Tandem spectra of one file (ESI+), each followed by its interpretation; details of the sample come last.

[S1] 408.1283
65.0627 0.04; 69.0340 0.04; 75.9101 0.05; 81.0336 0.10 C5H5O+; 85.0286 0.09 C4H5O2+; 106.0287 0.73 C6H4NO+; 109.0283 0.18 C6H5O2+; 124.0393 1.00 C6H6NO2+; 127.0388 0.07 C6H7O3+; 149.0663 0.04; 250.0705 0.44 C12H12NO5+ (loss of C7H10O4); 268.0805 0.22 C12H14NO6+ (loss of C7H8O3); 349.1773 0.05
Annotation: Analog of Poliothrysoside (O=C(OCC1OC(Oc2ccc(O)cc2CO)C(O)C(O)C1O)c1ccccc1); mass difference +0.9952, +N -CH. (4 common, 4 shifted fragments) That gives C19H21NO9 ([M+H]+). Treat the relationship as a lead only. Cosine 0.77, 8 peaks. Eluted at 150 s.

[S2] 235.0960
119.0852 0.03 C9H11+ (loss of C4H4O4); 129.0699 0.14 C10H9+ (loss of C3H6O4); 145.0648 0.35 C10H9O+ (loss of C3H6O3); 147.0801 0.03 C10H11O+ (loss of C3H4O3); 157.0645 0.17 C11H9O+ (loss of C2H6O3); 159.0439 0.03 C10H7O2+ (loss of C3H8O2); 159.0812 0.03 C11H11O+ (loss of C2H4O3); 173.0599 0.56 C11H9O2+ (loss of C2H6O2); 175.0756 0.16 C11H11O2+ (loss of C2H4O2); 185.0594 0.10 C12H9O2+ (loss of CH6O2); 187.0747 0.05 C12H11O2+ (loss of CH4O2); 190.0629 0.17 C11H10O3+•; 191.0702 0.03 C11H11O3+ (loss of C2H4O); 202.0623 0.13 C12H10O3+•; 205.0862 0.03 C12H13O3+ (loss of CH2O); 207.1012 0.04 C12H15O3+ (loss of CO); 217.0861 0.14 C13H13O3+ (loss of H2O); 235.0961 1.00 C13H15O4+ (precursor)
Annotation: Composition C13H15O4+; not identified further. Confidence 1.00. Eluted at 150 s.

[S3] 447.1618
205.0469 0.40 C9H10NaO4+; 221.9342 0.07; 250.0808 0.39 C11H15NaO5+•; 251.1812 0.06; 429.1640 0.06; 447.1634 1.00 C21H28NaO9+ (precursor)
Annotation: Composition C21H28NaO9+; not identified further. Confidence 0.94. Eluted at 152 s.

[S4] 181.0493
65.0389 0.11 C5H5+ (loss of C4H4O4); 67.0546 0.04 C5H7+ (loss of C4H2O4); 85.0285 0.08 C4H5O2+ (loss of C5H4O2); 91.0542 0.11 C7H7+ (loss of C2H2O4); 93.0698 0.17 C7H9+ (loss of C2O4); 95.0491 0.06 C6H7O+ (loss of C3H2O3); 103.0541 0.05 C8H7+ (loss of CH2O4); 110.0363 0.05 C6H6O2+•; 111.0439 0.04 C6H7O2+ (loss of C3H2O2); 121.0648 0.23; 121.1011 0.07; 125.0598 0.06 C7H9O2+ (loss of C2O2); 135.0799 0.08; 142.0258 0.08 C6H6O4+•; 149.0601 0.09; 166.0626 0.10; 171.0650 0.09; 181.0495 1.00 C9H9O4+ (precursor)
Annotation: Composition C9H9O4+; not identified further. Confidence 1.00. Eluted at 152 s.

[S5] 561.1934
53.0335 0.01; 185.0420 0.03 C6H10NaO5+; 398.1324 0.04 C20H23NaO7+•; 399.1414 0.24 C20H24NaO7+ (loss of C6H10O5); 412.9977 0.02; 507.0829 0.02; 561.1933 1.00 C26H34NaO12+ (precursor)
Annotation: Ion C26H34NaO12+, likely [M+Na]+ of C26H34O12; structure open. Confidence 0.96. Eluted at 153 s.

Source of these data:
Organism or sample type: Homo sapiens
Instrument: Q Exactive
Extract: ethanol-water (9:1)
Time: visit 2
Treatment: sleep restriction/sleep loss
Method: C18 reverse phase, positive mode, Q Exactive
Material: stool
Dataset: ONR Primary - Stool
Tags: metabolomics, GNPS, Humans, Sleep
